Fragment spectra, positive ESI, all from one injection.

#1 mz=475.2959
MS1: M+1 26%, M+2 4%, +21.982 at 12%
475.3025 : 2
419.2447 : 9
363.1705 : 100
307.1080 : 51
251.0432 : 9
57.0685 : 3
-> C28H44O4P+; most likely C28H43O4P as [M+H]+. No structure assigned. Observed at 26 s.
Ranked candidates for C28H43O4P [M+H]+: 26% bis(2,4-ditert-butylphenyl) hydrogen phosphate, CC(C)(C)c1ccc(OP(=O)(O)Oc2ccc(C(C)(C)C)cc2C(C)(C)C)c(C(C)(C)C)c1; 16% CC(C)(C)CC(C)(C)c1ccc(OP(=O)(O)Oc2ccc(C(C)(C)CC(C)(C)C)cc2)cc1; 4% bis(4-tert-butylphenyl) 2-ethylhexyl phosphate, CCCCC(CC)COP(=O)(Oc1ccc(C(C)(C)C)cc1)Oc1ccc(C(C)(C)C)cc1; 54% none of these
Fragment ions: 307.1080 C16H20O4P+ loss of C12H24; 363.1705 C20H28O4P+ loss of C8H16

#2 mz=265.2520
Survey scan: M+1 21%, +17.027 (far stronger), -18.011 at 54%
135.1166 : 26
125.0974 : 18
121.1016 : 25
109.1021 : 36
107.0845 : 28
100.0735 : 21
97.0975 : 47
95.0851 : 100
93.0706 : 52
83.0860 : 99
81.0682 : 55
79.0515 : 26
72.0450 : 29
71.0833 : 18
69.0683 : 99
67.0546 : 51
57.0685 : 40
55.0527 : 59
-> C18H33O+; most likely C18H34O2 as [M+H-H2O]+. No structure assigned. Observed at 30 s.
Fragment ions: 57.0685 C4H9+; 67.0546 C5H7+ loss of C13H26O; 83.0860 C6H11+ loss of C12H22O; 93.0706 C7H9+ loss of C11H24O; 95.0851 C7H11+ loss of C11H22O; 107.0845 C8H11+ loss of C10H22O; 109.1021 C8H13+ loss of C10H20O; 121.1016 C9H13+ loss of C9H20O; 125.0974 C8H13O+ loss of C10H20; 135.1166 C10H15+ loss of C8H18O

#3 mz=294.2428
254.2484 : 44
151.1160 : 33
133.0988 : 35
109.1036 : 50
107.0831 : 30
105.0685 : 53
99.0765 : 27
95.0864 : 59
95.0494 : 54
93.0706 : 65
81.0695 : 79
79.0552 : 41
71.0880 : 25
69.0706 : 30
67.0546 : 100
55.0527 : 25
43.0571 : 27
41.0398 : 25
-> The ion is C18H32NO2+. Observed at 32 s.
Fragment ions: 41.0398 C3H5+; 67.0546 C5H7+; 69.0706 C5H9+; 79.0552 C6H7+; 81.0695 C6H9+; 93.0706 C7H9+; 95.0494 C6H7O+ loss of C12H25NO; 95.0864 C7H11+ loss of C11H21NO2; 105.0685 C8H9+ loss of C10H23NO2

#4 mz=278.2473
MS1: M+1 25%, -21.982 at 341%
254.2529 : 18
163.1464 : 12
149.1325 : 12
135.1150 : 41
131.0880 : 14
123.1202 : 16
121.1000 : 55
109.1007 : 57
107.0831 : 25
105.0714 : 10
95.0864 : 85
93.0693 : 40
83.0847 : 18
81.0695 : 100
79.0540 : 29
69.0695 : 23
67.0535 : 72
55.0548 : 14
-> The ion is C18H32NO+. Observed at 33 s.
Fragment ions: 55.0548 C4H7+; 67.0535 C5H7+; 69.0695 C5H9+; 79.0540 C6H7+ loss of C12H25NO; 81.0695 C6H9+ loss of C12H23NO; 83.0847 C6H11+ loss of C12H21NO; 93.0693 C7H9+ loss of C11H23NO; 95.0864 C7H11+ loss of C11H21NO; 109.1007 C8H13+ loss of C10H19NO; 121.1000 C9H13+ loss of C9H19NO; 149.1325 C11H17+ loss of C7H15NO

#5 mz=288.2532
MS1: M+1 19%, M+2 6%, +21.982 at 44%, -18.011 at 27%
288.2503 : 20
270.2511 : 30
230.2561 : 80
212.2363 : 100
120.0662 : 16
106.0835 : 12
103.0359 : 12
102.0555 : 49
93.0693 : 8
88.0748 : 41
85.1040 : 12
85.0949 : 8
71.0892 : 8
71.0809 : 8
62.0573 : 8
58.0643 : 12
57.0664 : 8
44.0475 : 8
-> The ion is C16H34NO3+. Observed at 33 s.
Ranked candidates for C16H33NO3 [M+H]+: 26% Lauryl diethanolamide, CCCCCCCCCCCC(=O)N(CCO)CCO; 74% none of these
Fragment ions: 58.0643 C3H8N+; 88.0748 C4H10NO+; 93.0693 C7H9+ loss of C9H25NO3; 102.0555 C4H8NO2+ loss of C12H26O; 120.0662 C4H10NO3+ loss of C12H24; 212.2363 C14H30N+ loss of C2H4O3; 288.2503 C16H34NO3+ (precursor)

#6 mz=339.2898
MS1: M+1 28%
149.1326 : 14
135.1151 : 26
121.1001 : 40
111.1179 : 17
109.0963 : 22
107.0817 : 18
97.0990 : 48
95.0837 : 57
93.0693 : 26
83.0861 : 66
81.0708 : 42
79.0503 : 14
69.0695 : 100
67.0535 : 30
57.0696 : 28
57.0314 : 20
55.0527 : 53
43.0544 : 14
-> C21H39O3+; most likely C21H40O4 as [M+H-H2O]+. No structure assigned. Observed at 34 s.
Fragment ions: 43.0544 C3H7+; 57.0696 C4H9+; 67.0535 C5H7+; 69.0695 C5H9+; 81.0708 C6H9+; 83.0861 C6H11+; 93.0693 C7H9+; 111.1179 C8H15+; 121.1001 C9H13+; 149.1326 C11H17+ loss of C10H22O3

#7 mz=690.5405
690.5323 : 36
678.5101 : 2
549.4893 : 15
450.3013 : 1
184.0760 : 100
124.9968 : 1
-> Lipid PC O-30:1 (C38H76NO7P, [M+H]+); chains and positions are not fixed. Observed at 37 s.
Fragment ions: 184.0760 C12H10NO+; 549.4893 C35H65O4+ loss of C3H12NO3P

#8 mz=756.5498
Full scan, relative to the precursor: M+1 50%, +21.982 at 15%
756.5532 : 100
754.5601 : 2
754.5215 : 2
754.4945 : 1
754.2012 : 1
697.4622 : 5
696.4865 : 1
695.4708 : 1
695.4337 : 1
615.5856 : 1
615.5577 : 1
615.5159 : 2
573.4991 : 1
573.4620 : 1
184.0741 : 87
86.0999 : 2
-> [M+H]+ of PC 34:3, C42H78NO8P (rule-based lipid annotation). Observed at 37 s.

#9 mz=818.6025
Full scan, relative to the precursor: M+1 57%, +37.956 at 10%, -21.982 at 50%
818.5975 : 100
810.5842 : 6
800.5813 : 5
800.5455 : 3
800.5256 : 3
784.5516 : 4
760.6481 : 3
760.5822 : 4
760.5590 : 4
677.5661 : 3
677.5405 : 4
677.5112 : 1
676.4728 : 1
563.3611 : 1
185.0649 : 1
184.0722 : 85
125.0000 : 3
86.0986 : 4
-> Lipid: PC O-40:7 (C48H84NO7P, [M+H]+). Observed at 37 s.
Fragment ions: 184.0722 C5H15NO4P+; 760.5590 C45H79NO6P+ loss of C3H6O; 818.5975 C48H85NO7P+ (precursor)

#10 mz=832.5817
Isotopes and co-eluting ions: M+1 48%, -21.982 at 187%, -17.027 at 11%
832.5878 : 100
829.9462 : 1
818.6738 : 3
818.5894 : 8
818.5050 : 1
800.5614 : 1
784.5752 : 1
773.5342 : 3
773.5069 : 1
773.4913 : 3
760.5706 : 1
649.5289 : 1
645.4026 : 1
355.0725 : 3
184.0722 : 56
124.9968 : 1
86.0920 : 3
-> The ion is C46H84NNaO8P+. Likely class: Glycerophospholipids. This ion alone may not settle the call. Observed at 37 s.

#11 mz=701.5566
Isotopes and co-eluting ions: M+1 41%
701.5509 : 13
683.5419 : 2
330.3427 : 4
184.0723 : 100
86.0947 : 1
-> C39H78N2O6P+; most likely C39H77N2O6P as [M+H]+. No structure assigned. Observed at 39 s.
Fragment ions: 184.0723 C5H15NO4P+; 701.5509 C39H78N2O6P+ (precursor)

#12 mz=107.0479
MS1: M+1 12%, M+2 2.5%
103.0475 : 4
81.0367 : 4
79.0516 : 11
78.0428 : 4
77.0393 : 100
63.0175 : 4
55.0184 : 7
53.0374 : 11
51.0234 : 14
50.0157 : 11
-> The ion is C7H7O+. Observed at 43 s.
Fragment ions: 51.0234 C4H3+ loss of C3H4O; 53.0374 C4H5+ loss of C3H2O; 55.0184 C3H3O+ loss of C4H4; 77.0393 C6H5+ loss of CH2O

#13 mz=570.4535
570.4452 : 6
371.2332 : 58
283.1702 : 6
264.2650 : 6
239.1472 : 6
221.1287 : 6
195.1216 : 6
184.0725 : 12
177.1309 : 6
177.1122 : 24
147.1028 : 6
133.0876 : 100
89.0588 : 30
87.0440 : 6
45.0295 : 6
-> The ion is C29H64NO9+. Likely class: Organooxygen compounds. Observed at 46 s.
Fragment ions: 87.0440 C4H7O2+; 89.0588 C4H9O2+; 147.1028 C7H15O3+; 177.1122 C8H17O4+; 195.1216 C8H19O5+; 239.1472 C10H23O6+

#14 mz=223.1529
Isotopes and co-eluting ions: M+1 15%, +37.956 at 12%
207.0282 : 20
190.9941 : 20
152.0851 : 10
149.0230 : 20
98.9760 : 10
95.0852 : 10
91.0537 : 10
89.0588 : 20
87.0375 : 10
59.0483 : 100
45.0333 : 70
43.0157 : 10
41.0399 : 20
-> C10H23O5+; most likely C10H22O5 as [M+H]+. No structure assigned. Likely class: Organooxygen compounds. Observed at 47 s.
Ranked candidates for C10H22O5 [M+H]+: 26% Tetraglyme, COCCOCCOCCOCCOC; 5% COCCOCCCOCCOCCO (in silico); 3% CC(O)COC(C)COCCOCCO (in silico); 66% none of these
Fragment ions: 41.0399 C3H5+ loss of C7H18O5; 45.0333 C2H5O+ loss of C8H18O4; 59.0483 C3H7O+ loss of C7H16O4; 89.0588 C4H9O2+ loss of C6H14O3; 91.0537 C7H7+ loss of C3H16O5; 95.0852 C7H11+ loss of C3H12O5

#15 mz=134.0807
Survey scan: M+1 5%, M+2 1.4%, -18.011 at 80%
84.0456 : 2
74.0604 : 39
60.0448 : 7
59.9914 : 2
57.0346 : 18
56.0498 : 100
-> The ion is C5H12NO3+. Observed at 50 s.
Fragment ions: 56.0498 C3H6N+ loss of C2H6O3; 57.0346 C3H5O+ loss of C2H7NO2; 60.0448 C2H6NO+ loss of C3H6O2; 74.0604 C3H8NO+ loss of C2H4O2

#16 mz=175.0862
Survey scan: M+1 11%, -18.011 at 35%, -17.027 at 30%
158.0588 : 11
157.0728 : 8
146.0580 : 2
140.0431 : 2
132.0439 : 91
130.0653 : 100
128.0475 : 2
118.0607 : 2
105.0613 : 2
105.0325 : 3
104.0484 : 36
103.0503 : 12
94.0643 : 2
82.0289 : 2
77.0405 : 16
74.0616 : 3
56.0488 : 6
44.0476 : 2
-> The ion is C10H11N2O+. Observed at 50 s.
Fragment ions: 56.0488 C3H6N+ loss of C7H5NO; 104.0484 C7H6N+ loss of C3H5NO; 130.0653 C9H8N+ loss of CH3NO; 132.0439 C8H6NO+ loss of C2H5N; 158.0588 C10H8NO+ loss of NH3

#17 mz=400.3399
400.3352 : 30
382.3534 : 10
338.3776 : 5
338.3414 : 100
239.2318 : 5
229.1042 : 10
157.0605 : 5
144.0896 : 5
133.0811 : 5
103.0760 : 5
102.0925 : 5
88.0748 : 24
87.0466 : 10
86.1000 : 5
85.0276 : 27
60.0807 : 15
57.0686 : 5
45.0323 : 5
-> The ion is C23H46NO4+. Observed at 61 s.
Fragment ions: 45.0323 C2H5O+; 57.0686 C4H9+; 60.0807 C3H10N+; 85.0276 C4H5O2+; 88.0748 C4H10NO+; 102.0925 C5H12NO+; 103.0760 C5H11O2+; 338.3414 C22H44NO+ loss of CH2O3

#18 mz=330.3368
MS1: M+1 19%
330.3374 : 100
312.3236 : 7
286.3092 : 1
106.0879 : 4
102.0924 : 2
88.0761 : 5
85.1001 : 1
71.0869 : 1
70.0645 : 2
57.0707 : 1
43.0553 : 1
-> The ion is C20H44NO2+. Observed at 63 s.
Fragment ions: 43.0553 C3H7+; 57.0707 C4H9+; 71.0869 C5H11+; 85.1001 C6H13+; 286.3092 C18H40NO+ loss of C2H4O; 312.3236 C20H42NO+ loss of H2O; 330.3374 C20H44NO2+ (precursor)

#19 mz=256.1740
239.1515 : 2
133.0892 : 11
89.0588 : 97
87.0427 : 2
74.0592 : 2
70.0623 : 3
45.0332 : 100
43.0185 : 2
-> C10H26NO6+; most likely C10H22O6 as [M+NH4]+. No structure assigned. Likely class: Organooxygen compounds. Observed at 67 s.
Ranked candidates for C10H22O6 [M+NH4]+: 16% pentaethylene glycol, OCCOCCOCCOCCOCCO; 84% none of these
Fragment ions: 45.0332 C2H5O+; 89.0588 C4H9O2+ loss of C6H17NO4

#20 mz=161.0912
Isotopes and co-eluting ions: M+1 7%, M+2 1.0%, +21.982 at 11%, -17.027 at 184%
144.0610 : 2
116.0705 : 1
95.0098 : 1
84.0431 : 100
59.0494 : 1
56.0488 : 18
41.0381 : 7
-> The ion is C6H13N2O3+. Observed at 98 s.
Fragment ions: 41.0381 C3H5+ loss of C3H8N2O3; 56.0488 C3H6N+ loss of C3H7NO3; 84.0431 C4H6NO+ loss of C2H7NO2

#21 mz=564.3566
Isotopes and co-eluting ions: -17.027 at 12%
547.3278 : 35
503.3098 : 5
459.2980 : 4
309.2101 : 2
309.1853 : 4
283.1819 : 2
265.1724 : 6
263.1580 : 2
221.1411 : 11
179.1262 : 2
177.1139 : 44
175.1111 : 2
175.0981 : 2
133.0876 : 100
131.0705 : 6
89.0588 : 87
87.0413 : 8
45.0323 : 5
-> The ion is C24H54NO13+. Likely class: Organooxygen compounds. Observed at 124 s.
Fragment ions: 45.0323 C2H5O+; 89.0588 C4H9O2+; 131.0705 C6H11O3+; 503.3098 C22H47O12+ loss of C2H7NO; 547.3278 C24H51O13+ loss of NH3

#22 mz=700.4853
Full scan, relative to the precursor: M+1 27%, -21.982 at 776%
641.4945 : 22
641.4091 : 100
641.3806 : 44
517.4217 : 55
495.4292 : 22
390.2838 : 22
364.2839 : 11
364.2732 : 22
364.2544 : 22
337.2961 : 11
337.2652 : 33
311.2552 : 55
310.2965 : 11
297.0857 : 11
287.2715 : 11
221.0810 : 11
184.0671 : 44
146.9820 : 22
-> Lipid PC 28:0 (C36H72NO8P, [M+Na]+); chains and positions are not fixed. This ion alone may not settle the call. Observed at 129 s.
Fragment ions: 146.9820 C2H5NaO4P+; 221.0810 C12H13O4+; 641.4091 C33H63NaO8P+ loss of C3H9N

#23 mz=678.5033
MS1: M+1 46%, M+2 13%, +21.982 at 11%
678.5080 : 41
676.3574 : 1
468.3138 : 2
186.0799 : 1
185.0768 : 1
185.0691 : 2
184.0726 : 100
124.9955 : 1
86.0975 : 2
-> PC 28:0, C36H72NO8P, [M+H]+; phosphatidylcholine by its class-specific fragments. Observed at 130 s.
Fragment ions: 184.0726 C5H15NO4P+; 678.5080 C36H73NO8P+ (precursor)

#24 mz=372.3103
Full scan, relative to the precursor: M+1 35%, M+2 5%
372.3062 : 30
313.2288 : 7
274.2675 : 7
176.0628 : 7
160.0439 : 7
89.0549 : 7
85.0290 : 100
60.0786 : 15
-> The ion is C21H42NO4+. Observed at 133 s.
Fragment ions: 85.0290 C4H5O2+; 372.3062 C21H42NO4+ (precursor)

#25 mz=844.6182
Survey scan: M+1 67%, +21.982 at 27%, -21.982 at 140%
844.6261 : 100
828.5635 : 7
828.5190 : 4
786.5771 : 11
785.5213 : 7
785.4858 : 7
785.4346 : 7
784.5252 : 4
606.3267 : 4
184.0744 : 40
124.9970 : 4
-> Lipid: PC O-42:8 (C50H86NO7P, [M+H]+). Observed at 136 s.
Fragment ions: 786.5771 C47H81NO6P+ loss of C3H6O; 844.6261 C50H87NO7P+ (precursor)

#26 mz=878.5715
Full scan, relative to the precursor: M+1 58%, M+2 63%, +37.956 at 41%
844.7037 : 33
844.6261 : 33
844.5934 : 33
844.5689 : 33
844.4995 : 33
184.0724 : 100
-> PC 44:12, C52H80NO8P, [M+H]+; phosphatidylcholine by its class-specific fragments. Observed at 136 s.
Fragment ions: 184.0724 C5H15NO4P+

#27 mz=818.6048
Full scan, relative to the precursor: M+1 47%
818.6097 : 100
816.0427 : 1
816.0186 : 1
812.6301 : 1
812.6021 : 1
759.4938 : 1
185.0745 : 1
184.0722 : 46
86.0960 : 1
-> Level 3: PC O-40:7 | C48H84NO7P | [M+H]+. Observed at 138 s.
Fragment ions: 184.0722 C5H15NO4P+; 818.6097 C48H85NO7P+ (precursor)

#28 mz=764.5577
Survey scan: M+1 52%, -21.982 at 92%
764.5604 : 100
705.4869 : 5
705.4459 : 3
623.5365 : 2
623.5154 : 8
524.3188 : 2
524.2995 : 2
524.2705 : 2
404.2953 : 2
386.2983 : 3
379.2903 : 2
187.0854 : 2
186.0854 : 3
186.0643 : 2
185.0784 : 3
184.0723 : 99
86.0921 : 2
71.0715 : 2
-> C44H79NO7P+; most likely C44H78NO7P as [M+H]+. No structure assigned. Observed at 139 s.
Fragment ions: 184.0723 C5H15NO4P+; 623.5154 C38H72O4P+ loss of C6H7NO3; 705.4869 C41H70O7P+ loss of C3H9N; 764.5604 C44H79NO7P+ (precursor)

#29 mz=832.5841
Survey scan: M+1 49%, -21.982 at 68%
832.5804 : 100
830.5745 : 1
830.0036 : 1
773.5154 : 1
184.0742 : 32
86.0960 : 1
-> The ion is C46H84NNaO8P+. This ion alone may not settle the call. Observed at 140 s.

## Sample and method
Sample origin: Homo sapiens
Acquired on: ABI Sciex 6600 TripleTOF
This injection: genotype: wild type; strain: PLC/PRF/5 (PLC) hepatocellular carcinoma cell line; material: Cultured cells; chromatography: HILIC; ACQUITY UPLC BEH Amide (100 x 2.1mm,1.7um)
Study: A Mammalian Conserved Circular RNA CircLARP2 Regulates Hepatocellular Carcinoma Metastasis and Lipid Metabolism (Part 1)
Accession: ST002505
